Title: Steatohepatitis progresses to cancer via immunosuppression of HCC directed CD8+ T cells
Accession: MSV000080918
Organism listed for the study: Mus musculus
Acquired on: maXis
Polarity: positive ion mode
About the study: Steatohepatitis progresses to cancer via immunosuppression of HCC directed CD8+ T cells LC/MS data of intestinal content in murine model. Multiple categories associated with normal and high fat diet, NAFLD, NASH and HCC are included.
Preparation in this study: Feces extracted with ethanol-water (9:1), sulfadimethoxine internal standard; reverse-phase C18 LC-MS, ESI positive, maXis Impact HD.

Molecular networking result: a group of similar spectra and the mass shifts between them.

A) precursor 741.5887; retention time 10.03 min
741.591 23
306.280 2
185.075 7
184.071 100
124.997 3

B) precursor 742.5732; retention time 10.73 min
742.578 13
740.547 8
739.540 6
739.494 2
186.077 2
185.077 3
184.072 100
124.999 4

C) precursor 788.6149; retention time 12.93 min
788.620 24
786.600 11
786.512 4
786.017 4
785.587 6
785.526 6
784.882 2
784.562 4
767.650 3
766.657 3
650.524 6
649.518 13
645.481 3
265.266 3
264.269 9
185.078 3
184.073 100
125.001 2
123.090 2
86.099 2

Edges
B vs A: delta m/z 0.984, +O -HN
C vs B: delta m/z 46.042, +C2H6O

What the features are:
B: [M+H]+ of PC O-34:3, C42H80NO7P (rule-based lipid annotation).
A: Precursor ion composition C42H82N2O6P+; no structure assigned.
C: phosphatidylcholine; PC 36:1; C44H86NO8P; [M+H]+.
